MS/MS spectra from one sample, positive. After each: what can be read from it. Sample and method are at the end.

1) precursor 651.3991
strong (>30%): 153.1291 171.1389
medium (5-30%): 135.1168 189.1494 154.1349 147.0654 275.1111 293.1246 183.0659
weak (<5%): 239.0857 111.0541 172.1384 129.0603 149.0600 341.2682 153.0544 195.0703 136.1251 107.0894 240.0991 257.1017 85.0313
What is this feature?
Ion formula C32H59O13+; adduct and structure open. Class: Fatty Acyls. (p = 1.00). Retention time: 5.0 min.
Peak formulas, by exact mass: 135.1168 C10H15+; 147.0654 C6H11O4+; 153.1291 C10H17O+; 171.1389 C10H19O2+; 183.0659 C9H11O4+; 189.1494 C10H21O3+; 239.0857 C19H11+; 275.1111 C12H19O7+; 293.1246 C12H21O8+

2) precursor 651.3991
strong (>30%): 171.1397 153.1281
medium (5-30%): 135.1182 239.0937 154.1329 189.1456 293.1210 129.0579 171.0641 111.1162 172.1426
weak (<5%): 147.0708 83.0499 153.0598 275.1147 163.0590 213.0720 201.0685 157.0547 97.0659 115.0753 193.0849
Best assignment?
Ion formula C32H59O13+; adduct and structure open. Class: Fatty Acyls. (p = 1.00). Retention time: 4.9 min.
Peak formulas, by exact mass: 111.1162 C8H15+; 135.1182 C10H15+; 153.1281 C10H17O+; 171.0641 C8H11O4+; 171.1397 C10H19O2+; 239.0937 C12H15O5+; 293.1210 C12H21O8+

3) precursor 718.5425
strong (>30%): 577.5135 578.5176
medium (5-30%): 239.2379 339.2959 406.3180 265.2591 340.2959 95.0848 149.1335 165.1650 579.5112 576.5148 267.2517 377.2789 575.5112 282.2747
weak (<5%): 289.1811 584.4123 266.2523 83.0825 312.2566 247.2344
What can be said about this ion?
Ion formula C39H77NO8P+; adduct and structure open. Class: Glycerophospholipids. (p = 0.94). Retention time: 6.6 min.
Peak formulas, by exact mass: 95.0848 C7H11+; 149.1335 C11H17+; 165.1650 C12H21+; 239.2379 C16H31O+; 289.1811 C18H25O3+; 377.2789 C20H42O4P+; 579.5112 C33H72O5P+

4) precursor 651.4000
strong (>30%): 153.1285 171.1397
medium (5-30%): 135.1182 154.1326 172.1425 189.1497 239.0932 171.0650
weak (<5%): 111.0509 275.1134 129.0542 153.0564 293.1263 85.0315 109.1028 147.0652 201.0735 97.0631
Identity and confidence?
Ion formula C32H59O13+; adduct and structure open. Class: Fatty Acyls. (p = 1.00). Retention time: 4.9 min.
Peak formulas, by exact mass: 135.1182 C10H15+; 153.1285 C10H17O+; 171.0650 C8H11O4+; 171.1397 C10H19O2+; 189.1497 C10H21O3+; 239.0932 C12H15O5+

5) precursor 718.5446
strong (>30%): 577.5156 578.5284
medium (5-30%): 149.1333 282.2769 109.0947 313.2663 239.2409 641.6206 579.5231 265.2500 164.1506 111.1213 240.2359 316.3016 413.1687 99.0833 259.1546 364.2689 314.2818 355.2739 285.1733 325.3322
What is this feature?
Ion formula C39H77NO8P+; adduct and structure open. Class: Glycerophospholipids. (p = 0.92). Retention time: 6.1 min.
Peak formulas, by exact mass: 149.1333 C11H17+; 259.1546 C13H23O5+; 265.2500 C18H33O+; 282.2769 C18H36NO+; 316.3016 C22H38N+; 577.5156 C37H69O4+; 578.5284 C33H73NO4P+

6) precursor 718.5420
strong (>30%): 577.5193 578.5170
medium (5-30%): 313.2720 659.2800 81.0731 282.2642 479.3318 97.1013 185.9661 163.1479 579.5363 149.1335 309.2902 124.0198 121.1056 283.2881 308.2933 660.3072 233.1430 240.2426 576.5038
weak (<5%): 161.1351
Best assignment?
Likely formula C39H76NO8P ([M+H]+, ion C39H77NO8P+). Class: Glycerophospholipids. (p = 0.94). Retention time: 6.3 min.
Peak formulas, by exact mass: 97.1013 C7H13+; 149.1335 C11H17+; 163.1479 C12H19+; 308.2933 C20H38NO+; 313.2720 C19H37O3+; 577.5193 C37H69O4+; 578.5170 C36H68NO4+; 579.5363 C37H71O4+

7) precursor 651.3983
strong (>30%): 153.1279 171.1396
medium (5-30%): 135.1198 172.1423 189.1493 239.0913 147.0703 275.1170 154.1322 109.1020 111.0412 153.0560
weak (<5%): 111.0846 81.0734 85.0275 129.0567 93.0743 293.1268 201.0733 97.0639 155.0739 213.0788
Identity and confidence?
Ion formula C32H59O13+; adduct and structure open. Class: Fatty Acyls. (p = 1.00). Retention time: 4.8 min.
Peak formulas, by exact mass: 85.0275 C4H5O2+; 109.1020 C8H13+; 153.0560 C8H9O3+; 153.1279 C10H17O+; 171.1396 C10H19O2+; 189.1493 C10H21O3+; 239.0913 C12H15O5+

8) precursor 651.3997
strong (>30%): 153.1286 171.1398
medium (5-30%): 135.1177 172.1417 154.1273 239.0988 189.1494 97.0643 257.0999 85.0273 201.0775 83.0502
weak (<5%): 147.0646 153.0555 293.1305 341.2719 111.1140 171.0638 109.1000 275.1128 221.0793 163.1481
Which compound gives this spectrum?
Ion formula C32H59O13+; adduct and structure open. Class: Fatty Acyls. (p = 1.00). Retention time: 4.9 min.
Peak formulas, by exact mass: 83.0502 C5H7O+; 85.0273 C4H5O2+; 97.0643 C6H9O+; 135.1177 C10H15+; 147.0646 C6H11O4+; 153.0555 C8H9O3+; 153.1286 C10H17O+; 171.1398 C10H19O2+; 189.1494 C10H21O3+; 201.0775 C9H13O5+; 257.0999 C12H17O6+; 293.1305 C23H17+

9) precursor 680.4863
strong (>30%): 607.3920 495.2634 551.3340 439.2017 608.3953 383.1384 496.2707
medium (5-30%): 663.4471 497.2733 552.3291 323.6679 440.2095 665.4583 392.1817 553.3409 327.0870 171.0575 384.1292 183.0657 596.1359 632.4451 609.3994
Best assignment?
Ion formula C42H67NO4P+; adduct and structure open. (p = 0.94). Retention time: 7.4 min.
Peak formulas, by exact mass: 383.1384 C22H24O4P+; 439.2017 C26H32O4P+; 495.2634 C30H40O4P+; 551.3340 C34H48O4P+; 552.3291 C33H47NO4P+; 607.3920 C38H56O4P+ (loss of C4H11N); 663.4471 C42H64O4P+ (loss of NH3)

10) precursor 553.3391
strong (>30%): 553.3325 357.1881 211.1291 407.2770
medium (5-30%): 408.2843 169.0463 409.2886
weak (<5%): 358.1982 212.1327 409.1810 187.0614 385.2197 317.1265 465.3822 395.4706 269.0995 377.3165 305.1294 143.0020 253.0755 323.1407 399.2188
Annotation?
Likely formula C28H50O9 ([M+Na]+, ion C28H50NaO9+). Class: Fatty Acyls. (p = 0.95). Retention time: 5.6 min.
Peak formulas, by exact mass: 169.0463 C6H10NaO4+; 187.0614 C8H11O5+; 211.1291 C10H20NaO3+; 317.1265 C14H21O8+; 407.2770 C22H40NaO5+; 409.1810 C19H30NaO8+; 553.3325 C28H50NaO9+ (precursor)
Candidates for C28H50O9 [M+Na]+, with the chance of each: CCCCCCC=CCC(CC(=O)OC(CCCCCCC)CC(=O)O)OC1OC(C)C(O)C(O)C1O 0.12; CCCCCCCC=CC(CC(=O)O)OC(=O)CC(CCCCCCC)OC1OC(C)C(O)C(O)C1O (in silico) 0.11; not listed 0.77

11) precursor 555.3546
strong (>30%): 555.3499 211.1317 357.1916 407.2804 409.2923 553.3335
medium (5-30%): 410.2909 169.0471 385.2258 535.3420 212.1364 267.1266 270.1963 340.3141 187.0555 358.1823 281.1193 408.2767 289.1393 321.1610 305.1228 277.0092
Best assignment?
Likely formula C28H52O9 ([M+Na]+, ion C28H52NaO9+). (p = 0.94). Retention time: 5.7 min.
Peak formulas, by exact mass: 169.0471 C6H10NaO4+; 385.2258 C20H33O7+; 407.2804 C22H40NaO5+; 409.2923 C22H42NaO5+; 555.3499 C28H52NaO9+ (precursor)
Candidates for C28H52O9 [M+Na]+, with the chance of each: CCCCCCCCCC(CC(=O)O)OC(=O)CC(CCCCCCC)OC1OC(C)C(O)C(O)C1O 0.44; CCCCCCCCCC(CC(=O)OC(CCCCCCC)CC(=O)O)OC1OC(C)C(O)C(O)C1O 0.11; not listed 0.45

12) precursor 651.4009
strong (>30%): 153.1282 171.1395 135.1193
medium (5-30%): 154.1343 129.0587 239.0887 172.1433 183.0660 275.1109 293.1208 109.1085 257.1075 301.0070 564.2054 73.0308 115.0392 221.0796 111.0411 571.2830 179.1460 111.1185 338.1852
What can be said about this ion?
Likely formula C32H58O13 ([M+H]+, ion C32H59O13+). Class: Fatty Acyls. (p = 0.95). Retention time: 4.7 min.
Peak formulas, by exact mass: 111.1185 C8H15+; 115.0392 C5H7O3+; 153.1282 C10H17O+; 171.1395 C10H19O2+; 183.0660 C9H11O4+; 221.0796 C12H13O4+; 239.0887 C12H15O5+; 275.1109 C12H19O7+; 293.1208 C12H21O8+; 301.0070 C7H9O13+
Candidates for C32H58O13 [M+H]+, with the chance of each: Rha-Rha-C10-C10, CCCCCCCC(CC(=O)O)OC(=O)CC(CCCCCCC)OC1OC(C)C(O)C(O)C1OC1OC(C)C(O)C(O)C1O 0.50; CCCCCCCC(CC(=O)O)OC(=O)CC(CCCCCCC)OC1OC(C)C(O)C(OC2OC(C)C(O)C(O)C2O)C1O 0.08; not listed 0.42

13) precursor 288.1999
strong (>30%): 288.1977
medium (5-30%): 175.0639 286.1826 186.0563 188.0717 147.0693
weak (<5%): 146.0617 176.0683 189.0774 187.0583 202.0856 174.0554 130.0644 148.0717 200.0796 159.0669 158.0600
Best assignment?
Ion formula C18H26NO2+; adduct and structure open. Class: Quinolines and derivatives. (p = 1.00). Retention time: 4.8 min.
Peak formulas, by exact mass: 146.0617 C9H8NO+; 188.0717 C11H10NO2+; 288.1977 C18H26NO2+ (precursor)

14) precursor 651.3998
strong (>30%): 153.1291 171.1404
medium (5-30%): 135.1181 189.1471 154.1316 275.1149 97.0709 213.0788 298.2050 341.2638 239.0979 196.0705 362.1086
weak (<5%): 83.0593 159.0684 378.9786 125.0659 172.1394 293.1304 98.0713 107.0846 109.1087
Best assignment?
Likely formula C32H58O13 ([M+H]+, ion C32H59O13+). Class: Fatty Acyls. (p = 0.95). Retention time: 4.7 min.
Peak formulas, by exact mass: 135.1181 C10H15+; 153.1291 C10H17O+; 189.1471 C10H21O3+; 275.1149 C12H19O7+; 293.1304 C23H17+
Candidates for C32H58O13 [M+H]+, with the chance of each: Rha-Rha-C10-C10, CCCCCCCC(CC(=O)O)OC(=O)CC(CCCCCCC)OC1OC(C)C(O)C(O)C1OC1OC(C)C(O)C(O)C1O 0.50; CCCCCCCC(CC(=O)O)OC(=O)CC(CCCCCCC)OC1OC(C)C(O)C(OC2OC(C)C(O)C(O)C2O)C1O 0.08; not listed 0.42

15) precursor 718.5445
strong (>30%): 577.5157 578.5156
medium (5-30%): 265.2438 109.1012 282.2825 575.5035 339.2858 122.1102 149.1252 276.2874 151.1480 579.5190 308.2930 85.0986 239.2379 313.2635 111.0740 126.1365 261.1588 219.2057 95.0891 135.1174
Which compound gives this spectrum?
Ion formula C39H77NO8P+; adduct and structure open. Class: Glycerophospholipids. (p = 0.95). Retention time: 7.0 min.
Peak formulas, by exact mass: 109.1012 C8H13+; 135.1174 C10H15+; 151.1480 C11H19+; 239.2379 C16H31O+; 261.1588 C13H26O3P+; 308.2930 C20H38NO+; 339.2858 C21H39O3+; 575.5035 C37H67O4+; 577.5157 C37H69O4+; 578.5156 C36H68NO4+

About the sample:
Organism or sample type: Pseudomonas aeruginosa
Acquired on: microTOF LC
Study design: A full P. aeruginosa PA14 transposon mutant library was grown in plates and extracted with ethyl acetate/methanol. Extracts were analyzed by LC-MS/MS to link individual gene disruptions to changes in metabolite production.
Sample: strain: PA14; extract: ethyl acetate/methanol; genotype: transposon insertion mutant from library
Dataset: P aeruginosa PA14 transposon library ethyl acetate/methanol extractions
